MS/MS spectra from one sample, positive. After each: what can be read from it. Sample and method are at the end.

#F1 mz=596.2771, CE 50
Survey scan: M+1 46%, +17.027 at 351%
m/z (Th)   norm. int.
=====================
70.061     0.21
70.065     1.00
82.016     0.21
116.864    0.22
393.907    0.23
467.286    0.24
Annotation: Unassigned. tR 6.1 min.

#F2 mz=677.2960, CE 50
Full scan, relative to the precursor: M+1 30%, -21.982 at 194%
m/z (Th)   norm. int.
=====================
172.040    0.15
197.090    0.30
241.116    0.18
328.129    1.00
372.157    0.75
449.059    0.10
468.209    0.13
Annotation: Unknown. tR 6.1 min.

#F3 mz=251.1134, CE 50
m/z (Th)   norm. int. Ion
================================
68.050     0.03       C4H6N+
81.045     0.04       C4H5N2+
82.052     0.15
83.060     0.07       C4H7N2+
86.060     0.07       C4H8NO+
86.096     0.11
93.045     0.05       C5H5N2+
95.060     0.05       C5H7N2+
110.071    1.00       C5H8N3+
121.040    0.02       C6H5N2O+
160.087    0.04
166.061    0.09       C7H8N3O2+ (loss of C4H7NO)
178.098    0.03       C9H12N3O+ (loss of C2H3NO2)
178.133    0.10
223.120    0.03       C10H15N4O2+ (loss of CO)
223.155    0.05
233.103    0.02       C11H13N4O2+ (loss of H2O)
234.124    0.02
251.114    0.32       C11H15N4O3+ precursor
Annotation: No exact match. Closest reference: Cyclo(his-pro), O=C1NC(Cc2cnc[nH]2)C(=O)N2CCCC12 ([M+H]+ 235.1190), shifted by +15.9949 (+O). Formula C11H14N4O3, [M+H]+. Probably an extra oxygen (hydroxylated or oxidized form); the site is not known. The formula is firmer than the structure. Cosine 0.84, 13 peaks. tR 6.1 min.

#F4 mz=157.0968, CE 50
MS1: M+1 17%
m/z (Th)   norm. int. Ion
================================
44.049     0.70       C2H6N+
55.054     0.07       C4H7+
69.070     0.04       C5H9+ (loss of C2H4N2O2)
70.065     0.04
72.081     0.66       C4H10N+ (loss of C3H3NO2)
86.096     1.00       C5H12N+ (loss of C2HNO2)
111.092    0.11       C6H11N2+ (loss of CH2O2)
129.102    0.08       C6H13N2O+ (loss of CO)
157.097    0.11       C7H13N2O2+ precursor
Annotation: C7H13N2O2+; most likely C7H12N2O2 as [M+H]+. No structure assigned. tR 6.1 min.

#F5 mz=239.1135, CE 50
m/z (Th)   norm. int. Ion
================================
70.065     0.11       C4H8N+
81.045     0.11       C4H5N2+
82.052     0.38
83.060     0.07       C4H7N2+
95.061     0.16       C5H7N2+
98.060     0.14       C5H8NO+
110.071    1.00       C5H8N3+
122.071    0.59       C6H8N3+
136.051    0.08
148.087    0.21       C8H10N3+ (loss of C2H5NO3)
150.066    0.19       C7H8N3O+ (loss of C3H7NO2)
166.061    0.07       C7H8N3O2+ (loss of C3H7NO)
167.093    0.32       C7H11N4O+ (loss of C3H4O2)
176.081    0.10       C9H10N3O+ (loss of CH5NO2)
178.061    0.09       C8H8N3O2+ (loss of C2H7NO)
184.193    0.07
193.108    0.35       C9H13N4O+ (loss of CH2O2)
195.088    0.53       C8H11N4O2+ (loss of C2H4O)
221.103    0.41       C10H13N4O2+ (loss of H2O)
239.114    0.22       C10H15N4O3+ precursor
Annotation: Composition C10H15N4O3+; not identified further. Possibly formed in the source. tR 6.1 min.

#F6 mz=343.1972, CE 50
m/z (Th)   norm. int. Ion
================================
70.065     1.00       C4H8N+
72.081     0.13       C4H10N+
84.081     0.04
86.096     0.15       C5H12N+
90.917     0.03
113.071    0.03
127.087    0.12       C6H11N2O+
130.065    0.08       C9H8N+
139.086    0.04
155.082    0.12       C7H11N2O2+
187.108    0.15       C8H15N2O3+
254.149    0.06       C12H20N3O3+ (loss of C3H7NO2)
284.141    0.04
300.702    0.04
343.197    0.09       C15H27N4O5+ precursor
Annotation: C15H27N4O5+; most likely C15H26N4O5 as [M+H]+. No structure assigned. Likely class: Polypeptides. tR 6.1 min.
Ranked candidates for C15H26N4O5 [M+H]+: CC(NC(=O)C1CCCN1C(=O)CNC(=O)C(N)C(C)C)C(=O)O (in silico) (0.23); other (0.77)

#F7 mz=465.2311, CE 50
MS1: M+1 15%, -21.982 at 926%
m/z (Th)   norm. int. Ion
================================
70.065     0.36       C4H8N+
72.080     0.15       C4H10N+
73.041     0.13
110.071    0.17       C5H8N3+
143.095    0.12
148.822    0.12
253.079    0.24
253.152    0.16       C11H22N2NaO3+
350.205    0.34       C16H29N3NaO4+
375.237    0.17
409.311    0.13
465.231    1.00       C20H34N4NaO7+ precursor
Annotation: C20H34N4NaO7+; most likely C20H34N4O7 as [M+Na]+. No structure assigned. Another ion of the same compound would help confirm this. tR 6.2 min.

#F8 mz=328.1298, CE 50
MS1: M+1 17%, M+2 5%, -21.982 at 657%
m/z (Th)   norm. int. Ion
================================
70.065     0.83       C4H8N+
72.081     0.11       C4H10N+
98.021     0.09       C2H5NNaO2+
117.985    0.07
119.983    0.08
169.134    0.09       C9H17N2O+
172.040    0.36
197.090    1.00       C7H14N2NaO3+
328.131    0.57       C12H23N3NaO4S+ precursor
Annotation: C12H23N3NaO4S+; most likely C12H23N3O4S as [M+Na]+. No structure assigned. Likely class: Carboxylic acids and derivatives. tR 6.1 min.
Ranked candidates for C12H23N3O4S [M+Na]+: Gly-Val-Met, CSCCC(NC(=O)C(NC(=O)CN)C(C)C)C(=O)O (0.14); Val-Gly-Met, CSCCC(NC(=O)CNC(=O)C(N)C(C)C)C(=O)O (0.03); other (0.83)

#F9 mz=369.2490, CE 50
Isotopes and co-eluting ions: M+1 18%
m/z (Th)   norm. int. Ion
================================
68.050     0.07       C4H6N+
70.065     1.00       C4H8N+
84.080     0.42       C5H10N+
86.096     0.19       C5H12N+
98.097     0.19       C6H12N+
110.071    0.07       C5H8N3+
142.086    0.06       C7H12NO2+
161.129    0.08       C7H17N2O2+
167.154    0.07       C10H19N2+
181.134    0.15       C10H17N2O+
183.149    0.18       C10H19N2O+
195.149    0.05       C11H19N2O+
197.163    0.07
369.247    0.06       C18H33N4O4+ precursor
Annotation: Best ion formula, uncertain: C18H33N4O4+. tR 6.3 min.

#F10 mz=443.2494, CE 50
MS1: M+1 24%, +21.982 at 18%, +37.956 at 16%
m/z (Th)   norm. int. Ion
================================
70.065     1.00       C4H8N+
72.081     0.08       C4H10N+
86.096     0.25       C5H12N+
185.166    0.03
231.097    0.30       C9H15N2O5+
Annotation: C20H35N4O7+; most likely C20H34N4O7 as [M+H]+. No structure assigned. tR 6.2 min.
Ranked candidates for C20H34N4O7 [M+H]+: CCC(C)C(N)C(=O)NC(C(=O)N1CCCC1C(=O)NC(CC(=O)O)C(=O)O)C(C)C (in silico) (0.08); CCC(C)C(NC(=O)C(N)C(C)C)C(=O)N1CCCC1C(=O)NC(CC(=O)O)C(=O)O (in silico) (0.03); other (0.89)

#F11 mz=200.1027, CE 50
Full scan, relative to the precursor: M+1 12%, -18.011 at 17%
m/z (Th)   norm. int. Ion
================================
55.054     0.08       C4H7+
69.070     0.09       C5H9+
70.065     0.78       C4H8N+
77.026     0.06
84.081     0.08       C5H10N+
86.096     0.12       C5H12N+
94.065     0.15       C6H8N+
95.060     0.06       C5H7N2+
96.081     0.07       C6H10N+
100.076    0.11       C5H10NO+
110.898    0.04
121.076    0.32       C7H9N2+ (loss of CH5NO3)
136.086    0.05       C7H10N3+ (loss of CH2O2 + H2O)
138.102    0.75       C7H12N3+ (loss of CH2O3)
154.097    0.23       C7H12N3O+ (loss of CH2O2)
154.159    0.14
182.092    1.00       C8H12N3O2+ (loss of H2O)
183.114    0.05
200.103    0.58       C8H14N3O3+ precursor
Annotation: C8H14N3O3+; most likely C8H13N3O3 as [M+H]+. No structure assigned. Likely class: Carboxylic acids and derivatives. tR 6.2 min.

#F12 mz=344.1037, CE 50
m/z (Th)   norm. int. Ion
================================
70.065     1.00       C4H8N+
72.081     0.17       C4H10N+
86.096     0.58       C5H12N+
127.087    0.13       C6H11N2O+
249.793    0.12
Annotation: C12H23KN3O4S+; most likely C12H23N3O4S as [M+K]+. No structure assigned. Likely class: Carboxylic acids and derivatives. Another ion of the same compound would help confirm this. tR 6.2 min.

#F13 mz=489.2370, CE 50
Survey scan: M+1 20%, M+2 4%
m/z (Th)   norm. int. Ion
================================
56.049     0.11       C3H6N+
61.011     0.06       C2H5S+
70.065     1.00       C4H8N+
86.096     0.21       C5H12N+
104.053    0.18       C4H10NS+
120.081    0.03
148.061    0.02
181.097    0.02
183.149    0.14       C10H19N2O+
199.107    0.03
201.106    0.04       C9H17N2OS+
211.143    0.06       C11H19N2O2+
227.103    0.03
229.100    0.03
245.112    0.05       C10H17N2O5+
261.143    0.03
342.184    0.04
358.197    0.04       C16H28N3O6+
Annotation: C21H37N4O7S+; most likely C21H36N4O7S as [M+H]+. No structure assigned. Likely class: Polypeptides. tR 6.2 min.
Ranked candidates for C21H36N4O7S [M+H]+: CCC(C)C(NC(=O)C1CCCN1C(=O)C(N)CCSC)C(=O)NC(CCC(=O)O)C(=O)O (in silico) (0.15); other (0.85)

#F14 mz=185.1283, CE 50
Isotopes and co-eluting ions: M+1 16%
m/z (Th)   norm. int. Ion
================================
44.049     0.41       C2H6N+
55.054     0.04       C4H7+
69.070     0.08       C5H9+
72.081     0.11       C4H10N+
86.096     1.00       C5H12N+ (loss of C4H5NO2)
Annotation: Composition C9H17N2O2+; not identified further. tR 6.3 min.

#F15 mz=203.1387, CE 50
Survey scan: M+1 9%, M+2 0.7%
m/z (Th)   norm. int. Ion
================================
69.070     0.02
86.096     1.00       C5H12N+
132.102    0.16       C6H14NO2+ (loss of C3H5NO)
Annotation: C9H19N2O3+; most likely C9H18N2O3 as [M+H]+. No structure assigned. Likely class: Carboxylic acids and derivatives. tR 6.3 min.
Ranked candidates for C9H18N2O3 [M+H]+: Ala-Ile, CCC(C)C(NC(=O)C(C)N)C(=O)O (0.24); Ala-Leu, CC(C)CC(NC(=O)C(C)N)C(=O)O (0.04); other (0.72)

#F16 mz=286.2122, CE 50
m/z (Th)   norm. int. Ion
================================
70.065     1.00       C4H8N+
86.096     0.10       C5H12N+
169.133    0.03
183.149    0.12       C10H19N2O+
189.123    0.02
Annotation: C14H28N3O3+; most likely C14H27N3O3 as [M+H]+. No structure assigned. tR 6.1 min.

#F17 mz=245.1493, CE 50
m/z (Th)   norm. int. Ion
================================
58.065     0.04       C3H8N+
68.049     0.13       C4H6N+
69.070     0.08       C5H9+
70.065     0.16       C4H8N+
86.060     0.52       C4H8NO+
86.096     1.00       C5H12N+
100.076    0.02
132.101    0.03
181.098    0.02
245.151    0.07       C11H21N2O4+ precursor
Annotation: C11H21N2O4+; most likely C11H20N2O4 as [M+H]+. No structure assigned. Likely class: Carboxylic acids and derivatives. tR 6.2 min.

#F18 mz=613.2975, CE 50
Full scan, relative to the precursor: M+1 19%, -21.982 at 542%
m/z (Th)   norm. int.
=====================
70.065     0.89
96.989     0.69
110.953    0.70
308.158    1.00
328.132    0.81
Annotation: Not annotated. tR 6.1 min.

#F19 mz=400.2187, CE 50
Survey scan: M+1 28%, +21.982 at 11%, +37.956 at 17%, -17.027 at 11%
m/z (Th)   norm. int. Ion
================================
70.065     1.00       C4H8N+
72.081     0.13       C4H10N+
127.086    0.19       C6H11N2O+
136.076    0.05       C8H10NO+
141.102    0.11       C7H13N2O+
155.081    0.10       C7H11N2O2+
169.097    0.09       C8H13N2O2+
226.117    0.05
244.130    0.12       C10H18N3O4+
301.151    0.04
Annotation: C17H30N5O6+; most likely C17H29N5O6 as [M+H]+. No structure assigned. Likely class: Polypeptides. tR 6.2 min.
Ranked candidates for C17H29N5O6 [M+H]+: CC(NC(=O)C1CCCN1C(=O)CNC(=O)C(N)C(C)C)C(=O)NCC(=O)O (in silico) (0.20); other (0.80)

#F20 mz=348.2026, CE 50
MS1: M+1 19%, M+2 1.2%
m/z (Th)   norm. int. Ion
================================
60.055     0.02
68.049     0.03
70.065     0.62       C4H8N+
71.049     0.04
91.054     0.04
96.081     1.00       C6H10N+
98.096     0.23       C6H12N+
105.070    0.03
112.087    0.07       C5H10N3+
114.102    0.05       C5H12N3+
120.081    0.09       C8H10N+
124.076    0.02
129.070    0.02
140.081    0.02
141.102    0.13       C7H13N2O+
142.086    0.03
146.096    0.23       C10H12N+
157.145    0.05       C7H17N4+
183.124    0.05       C8H15N4O+
187.123    0.03
192.102    0.09       C11H14NO2+
201.134    0.04
215.118    0.03
261.124    0.06
288.133    0.02
289.154    0.33       C16H21N2O3+ (loss of CH5N3)
331.177    0.07       C17H23N4O3+ (loss of NH3)
348.203    0.20       C17H26N5O3+ precursor
Annotation: Composition C17H26N5O3+; not identified further. Likely class: Carboxylic acids and derivatives. tR 6.3 min.

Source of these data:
Organism or sample type: Escherichia coli
Instrument: Thermo Orbitrap Exploris 240
Time: 2 h
Material: culture supernatant
Dose: 4x MIC
Strain: clinical isolate
Title: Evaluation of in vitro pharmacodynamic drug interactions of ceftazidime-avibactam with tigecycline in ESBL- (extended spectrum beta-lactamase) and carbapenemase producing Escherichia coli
